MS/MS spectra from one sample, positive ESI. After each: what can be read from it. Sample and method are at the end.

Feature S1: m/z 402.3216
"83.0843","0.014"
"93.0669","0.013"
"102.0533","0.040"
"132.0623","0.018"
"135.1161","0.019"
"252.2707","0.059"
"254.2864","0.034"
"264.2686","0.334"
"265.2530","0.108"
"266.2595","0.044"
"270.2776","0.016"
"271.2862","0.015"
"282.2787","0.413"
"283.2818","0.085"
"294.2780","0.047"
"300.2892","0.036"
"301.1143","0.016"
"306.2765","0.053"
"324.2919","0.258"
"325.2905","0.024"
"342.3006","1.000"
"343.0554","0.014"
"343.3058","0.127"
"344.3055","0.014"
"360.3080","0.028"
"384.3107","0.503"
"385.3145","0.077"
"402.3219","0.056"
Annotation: Ion C22H44NO5+, likely [M+H]+ of C22H43NO5; structure open. Likely class: Carboxylic acids and derivatives. Confidence 0.99. It comes off at 6.5 min.
Peak formulas, by exact mass: 402.3219 = C22H44NO5+ (precursor); 384.3107 = C22H42NO4+ loss of H2O; 342.3006 = C20H40NO3+ loss of C2H4O2; 294.2780 = C19H36NO+ loss of C3H8O4; 282.2787 = C18H36NO+ loss of C4H8O4; 264.2686 = C18H34N+ loss of C4H10O5
Ranked candidates for C22H43NO5 [M+H]+: CCCCCCCCCCCCCCC(OC(C)=O)C(O)C(CO)NC(C)=O (14%); CCCCCCCCCCCCCCC(O)C(OC(C)=O)C(CO)NC(C)=O (5%); none of these (81%)

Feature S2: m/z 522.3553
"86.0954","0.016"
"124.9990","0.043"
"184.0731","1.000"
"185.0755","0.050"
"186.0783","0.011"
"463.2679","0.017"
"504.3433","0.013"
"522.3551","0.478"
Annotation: Ion formula C26H53NO7P+; adduct and structure open. Likely class: Glycerophospholipids. Confidence 1.00. It comes off at 5.9 min.
Peak formulas, by exact mass: 522.3551 = C26H53NO7P+ (precursor); 184.0731 = C5H15NO4P+; 124.9990 = C2H6O4P+

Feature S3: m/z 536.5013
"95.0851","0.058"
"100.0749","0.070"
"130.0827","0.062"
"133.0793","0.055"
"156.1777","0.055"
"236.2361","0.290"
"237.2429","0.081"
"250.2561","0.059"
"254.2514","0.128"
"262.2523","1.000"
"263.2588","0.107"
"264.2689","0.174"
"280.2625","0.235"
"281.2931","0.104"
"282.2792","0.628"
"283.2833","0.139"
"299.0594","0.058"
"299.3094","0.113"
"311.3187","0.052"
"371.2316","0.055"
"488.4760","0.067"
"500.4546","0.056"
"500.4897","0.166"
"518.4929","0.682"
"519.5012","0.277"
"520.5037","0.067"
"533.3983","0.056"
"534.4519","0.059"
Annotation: Ion C34H66NO3+, likely [M+H]+ of C34H65NO3; structure open. Likely class: Sphingolipids. Confidence 0.94. It comes off at 9.4 min.
Peak formulas, by exact mass: 518.4929 = C34H64NO2+ loss of H2O; 282.2792 = C18H36NO+; 280.2625 = C18H34NO+; 264.2689 = C18H34N+; 262.2523 = C18H32N+; 236.2361 = C16H30N+; 100.0749 = C5H10NO+; 95.0851 = C7H11+

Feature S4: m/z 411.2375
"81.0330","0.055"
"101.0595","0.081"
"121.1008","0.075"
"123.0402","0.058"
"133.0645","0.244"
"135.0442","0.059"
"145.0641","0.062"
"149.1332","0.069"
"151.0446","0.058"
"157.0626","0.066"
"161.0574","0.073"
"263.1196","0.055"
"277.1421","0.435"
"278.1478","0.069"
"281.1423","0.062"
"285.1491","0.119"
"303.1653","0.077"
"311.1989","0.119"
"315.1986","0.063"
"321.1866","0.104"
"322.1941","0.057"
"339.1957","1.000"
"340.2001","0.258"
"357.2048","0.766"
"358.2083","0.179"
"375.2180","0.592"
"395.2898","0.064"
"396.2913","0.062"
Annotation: Ion C22H35O7+, likely [M+H]+ of C22H34O7; structure open. Confidence 0.95. It comes off at 4.2 min.
Peak formulas, by exact mass: 357.2048 = C22H29O4+ loss of 3 H2O; 339.1957 = C22H27O3+ loss of H8O4; 311.1989 = C21H27O2+ loss of CH8O5; 277.1421 = C16H21O4+ loss of C6H14O3; 145.0641 = C10H9O+; 135.0442 = C8H7O2+; 133.0645 = C9H9O+; 121.1008 = C9H13+; 101.0595 = C5H9O2+; 81.0330 = C5H5O+

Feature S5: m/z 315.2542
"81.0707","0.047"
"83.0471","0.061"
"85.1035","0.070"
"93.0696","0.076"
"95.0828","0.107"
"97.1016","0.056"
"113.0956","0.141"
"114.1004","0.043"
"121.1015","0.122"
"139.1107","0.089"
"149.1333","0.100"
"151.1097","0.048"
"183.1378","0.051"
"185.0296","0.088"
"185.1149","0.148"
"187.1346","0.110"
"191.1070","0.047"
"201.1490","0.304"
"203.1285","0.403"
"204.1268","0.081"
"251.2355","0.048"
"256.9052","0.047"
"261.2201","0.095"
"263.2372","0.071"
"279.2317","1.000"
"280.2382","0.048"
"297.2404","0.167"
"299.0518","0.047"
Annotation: Ion C18H35O4+, likely [M+H]+ of C18H34O4; structure open. Confidence 0.93. It comes off at 5.5 min.
Peak formulas, by exact mass: 297.2404 = C18H33O3+ loss of H2O; 279.2317 = C18H31O2+ loss of 2 H2O; 261.2201 = C18H29O+ loss of 3 H2O; 251.2355 = C17H31O+ loss of CH2O2 + H2O; 183.1378 = C11H19O2+ loss of C7H16O2; 139.1107 = C9H15O+ loss of C9H20O3; 121.1015 = C9H13+ loss of C9H22O4; 113.0956 = C7H13O+; 97.1016 = C7H13+; 93.0696 = C7H9+
Ranked candidates for C18H34O4 [M+H]+: CCCCCCC(O)CC(=O)CCCCCCCCC(=O)O (in silico) (11%); none of these (89%)

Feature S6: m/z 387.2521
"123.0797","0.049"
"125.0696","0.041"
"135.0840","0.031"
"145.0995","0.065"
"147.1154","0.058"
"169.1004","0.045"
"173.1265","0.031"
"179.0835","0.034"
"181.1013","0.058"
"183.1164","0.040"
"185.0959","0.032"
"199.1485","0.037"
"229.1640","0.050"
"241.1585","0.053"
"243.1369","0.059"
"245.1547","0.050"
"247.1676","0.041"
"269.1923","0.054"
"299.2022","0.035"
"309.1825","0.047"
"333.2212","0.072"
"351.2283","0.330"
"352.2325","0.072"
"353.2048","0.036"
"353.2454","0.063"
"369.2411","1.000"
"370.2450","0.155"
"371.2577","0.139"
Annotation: Ion formula C24H35O4+; adduct and structure open. Likely class: Steroids and steroid derivatives. Confidence 0.99. It comes off at 4.5 min.
Peak formulas, by exact mass: 369.2411 = C24H33O3+ loss of H2O; 333.2212 = C24H29O+ loss of 3 H2O; 309.1825 = C21H25O2+ loss of C3H10O2; 247.1676 = C16H23O2+ loss of C8H12O2; 243.1369 = C16H19O2+ loss of C8H16O2; 241.1585 = C17H21O+ loss of C7H14O3; 181.1013 = C14H13+; 169.1004 = C13H13+; 147.1154 = C11H15+; 123.0797 = C8H11O+
Ranked candidates for C24H34O4 [M+H]+: 3,12-Dioxo-5beta-chol-14-en-24-oic Acid, CC(CCC(=O)O)C1CC=C2C3CCC4CC(=O)CCC4(C)C3CC(=O)C21C (12%); none of these (88%)

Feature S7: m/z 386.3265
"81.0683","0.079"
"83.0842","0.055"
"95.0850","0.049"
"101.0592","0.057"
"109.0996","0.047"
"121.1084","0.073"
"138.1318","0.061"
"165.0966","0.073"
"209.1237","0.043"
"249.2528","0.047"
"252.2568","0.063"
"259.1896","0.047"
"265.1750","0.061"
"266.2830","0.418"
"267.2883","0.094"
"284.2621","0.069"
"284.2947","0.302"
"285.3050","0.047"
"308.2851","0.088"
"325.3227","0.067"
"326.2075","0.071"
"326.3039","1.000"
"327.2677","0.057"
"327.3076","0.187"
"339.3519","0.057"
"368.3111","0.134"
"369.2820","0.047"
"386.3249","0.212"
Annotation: Ion formula C22H44NO4+; adduct and structure open. Confidence 0.99. It comes off at 7.1 min.
Peak formulas, by exact mass: 386.3249 = C22H44NO4+ (precursor); 326.3039 = C20H40NO2+ loss of C2H4O2; 284.2947 = C18H38NO+ loss of C4H6O3; 266.2830 = C18H36N+ loss of C4H8O4; 259.1896 = C14H27O4+ loss of C8H17N; 101.0592 = C5H9O2+; 95.0850 = C7H11+

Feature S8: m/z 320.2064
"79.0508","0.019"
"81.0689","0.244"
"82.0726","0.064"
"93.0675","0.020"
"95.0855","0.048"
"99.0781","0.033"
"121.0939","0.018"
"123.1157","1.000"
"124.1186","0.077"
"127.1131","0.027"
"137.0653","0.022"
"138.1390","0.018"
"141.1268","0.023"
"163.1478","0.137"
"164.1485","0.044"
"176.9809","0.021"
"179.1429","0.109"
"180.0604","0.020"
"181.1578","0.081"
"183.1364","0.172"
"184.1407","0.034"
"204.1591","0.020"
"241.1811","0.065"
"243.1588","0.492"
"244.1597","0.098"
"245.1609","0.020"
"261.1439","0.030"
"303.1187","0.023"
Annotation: Ion C15H30NO6+, likely [M+NH4]+ of C15H26O6; structure open. Confidence 0.97. It comes off at 5.0 min.
Peak formulas, by exact mass: 243.1588 = C13H23O4+ loss of C2H7NO2; 183.1364 = C11H19O2+ loss of C4H11NO4; 181.1578 = C12H21O+ loss of C3H9NO5; 179.1429 = C12H19O+ loss of C3H11NO5; 163.1478 = C12H19+ loss of C3H11NO6; 123.1157 = C9H15+ loss of C6H15NO6; 95.0855 = C7H11+; 81.0689 = C6H9+

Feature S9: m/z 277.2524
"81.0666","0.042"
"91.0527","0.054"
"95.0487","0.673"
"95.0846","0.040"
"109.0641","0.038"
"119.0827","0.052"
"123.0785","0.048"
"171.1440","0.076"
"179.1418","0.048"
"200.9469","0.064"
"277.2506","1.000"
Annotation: Ion C19H33O+, likely [M+H]+ of C19H32O; structure open. Confidence 0.93. It comes off at 7.4 min.
Peak formulas, by exact mass: 277.2506 = C19H33O+ (precursor); 179.1418 = C12H19O+ loss of C7H14; 109.0641 = C7H9O+ loss of C12H24; 95.0846 = C7H11+ loss of C12H22O; 95.0487 = C6H7O+ loss of C13H26
Ranked candidates for C19H32O [M+H]+: 3-tridecylphenol, CCCCCCCCCCCCCc1cccc(O)c1 (28%); 2-[(E)-pentadec-1-enyl]furan, CCCCCCCCCCCCCC=Cc1ccco1 (5%); none of these (67%)

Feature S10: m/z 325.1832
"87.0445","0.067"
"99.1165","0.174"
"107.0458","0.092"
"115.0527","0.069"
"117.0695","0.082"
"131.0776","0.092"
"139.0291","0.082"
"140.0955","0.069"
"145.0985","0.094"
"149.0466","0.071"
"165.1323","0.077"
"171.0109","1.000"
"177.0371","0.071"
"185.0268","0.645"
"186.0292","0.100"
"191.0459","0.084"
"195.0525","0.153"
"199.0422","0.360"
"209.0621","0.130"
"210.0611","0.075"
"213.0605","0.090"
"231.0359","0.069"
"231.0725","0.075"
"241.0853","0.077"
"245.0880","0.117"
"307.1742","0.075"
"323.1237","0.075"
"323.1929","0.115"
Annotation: Ion formula C18H29O3S+; adduct and structure open. Likely class: Benzene and substituted derivatives. Confidence 0.92. It comes off at 4.3 min.
Peak formulas, by exact mass: 209.0621 = C11H13O2S+ loss of C7H16O; 199.0422 = C9H11O3S+ loss of C9H18; 185.0268 = C8H9O3S+ loss of C10H20; 177.0371 = C10H9OS+ loss of C8H20O2; 171.0109 = C7H7O3S+ loss of C11H22; 117.0695 = C9H9+; 99.1165 = C7H15+; 87.0445 = C4H7O2+

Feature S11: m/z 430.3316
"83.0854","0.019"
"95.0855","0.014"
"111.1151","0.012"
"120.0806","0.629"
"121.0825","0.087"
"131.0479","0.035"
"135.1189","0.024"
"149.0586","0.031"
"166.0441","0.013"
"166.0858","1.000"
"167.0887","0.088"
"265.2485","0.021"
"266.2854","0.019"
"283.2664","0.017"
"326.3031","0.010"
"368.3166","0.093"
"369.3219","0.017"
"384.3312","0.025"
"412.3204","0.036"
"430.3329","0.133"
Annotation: Ion C27H44NO3+, likely [M+H]+ of C27H43NO3; structure open. Likely class: Carboxylic acids and derivatives. Confidence 0.97. It comes off at 7.6 min.
Peak formulas, by exact mass: 430.3329 = C27H44NO3+ (precursor); 166.0858 = C9H12NO2+; 120.0806 = C8H10N+

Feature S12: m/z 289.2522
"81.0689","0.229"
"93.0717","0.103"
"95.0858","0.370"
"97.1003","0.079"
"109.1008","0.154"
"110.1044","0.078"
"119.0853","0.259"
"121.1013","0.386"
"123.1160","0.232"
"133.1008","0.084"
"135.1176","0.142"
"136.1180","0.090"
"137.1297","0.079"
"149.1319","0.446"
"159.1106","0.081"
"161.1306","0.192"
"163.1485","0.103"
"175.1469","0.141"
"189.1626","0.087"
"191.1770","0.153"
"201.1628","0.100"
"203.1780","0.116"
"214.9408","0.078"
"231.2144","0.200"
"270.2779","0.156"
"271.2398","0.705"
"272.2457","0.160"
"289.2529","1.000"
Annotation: Ion formula C20H33O+; adduct and structure open. Confidence 1.00. It comes off at 6.0 min.
Peak formulas, by exact mass: 289.2529 = C20H33O+ (precursor); 271.2398 = C20H31+ loss of H2O; 203.1780 = C15H23+ loss of C5H10O; 201.1628 = C15H21+ loss of C5H12O; 189.1626 = C14H21+ loss of C6H12O; 175.1469 = C13H19+ loss of C7H14O; 163.1485 = C12H19+ loss of C8H14O; 149.1319 = C11H17+ loss of C9H16O; 133.1008 = C10H13+ loss of C10H20O; 123.1160 = C9H15+ loss of C11H18O; 121.1013 = C9H13+ loss of C11H20O; 119.0853 = C9H11+ loss of C11H22O; 109.1008 = C8H13+ loss of C12H20O; 97.1003 = C7H13+ loss of C13H20O; 95.0858 = C7H11+ loss of C13H22O; 81.0689 = C6H9+

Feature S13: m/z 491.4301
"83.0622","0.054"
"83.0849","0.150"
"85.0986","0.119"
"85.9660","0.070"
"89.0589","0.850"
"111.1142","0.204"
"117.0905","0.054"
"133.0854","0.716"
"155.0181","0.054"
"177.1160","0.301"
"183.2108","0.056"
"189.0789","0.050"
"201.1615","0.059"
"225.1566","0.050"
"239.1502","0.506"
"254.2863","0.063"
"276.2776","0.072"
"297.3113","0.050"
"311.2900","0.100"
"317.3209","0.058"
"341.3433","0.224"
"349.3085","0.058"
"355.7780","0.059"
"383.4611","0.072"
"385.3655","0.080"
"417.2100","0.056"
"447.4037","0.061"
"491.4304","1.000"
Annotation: Ion C28H59O6+, likely [M+H]+ of C28H58O6; structure open. Likely class: Organooxygen compounds. Confidence 0.91. It comes off at 8.5 min.
Peak formulas, by exact mass: 491.4304 = C28H59O6+ (precursor); 447.4037 = C26H55O5+ loss of C2H4O; 385.3655 = C24H49O3+ loss of C4H10O3; 183.2108 = C13H27+; 117.0905 = C6H13O2+; 83.0849 = C6H11+
Ranked candidates for C28H58O6 [M+H]+: 2-[2-[2-[2-(2-octadecoxyethoxy)ethoxy]ethoxy]ethoxy]ethanol, CCCCCCCCCCCCCCCCCCOCCOCCOCCOCCOCCO (46%); none of these (54%)

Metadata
Source: Homo sapiens
Instrument: maXis impact HD
Extract: 90% ethanol-water
Method: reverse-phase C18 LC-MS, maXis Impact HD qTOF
Material: stool (fecal swab)
Dataset: American Gut Phase 1 - Metabolomics
MassIVE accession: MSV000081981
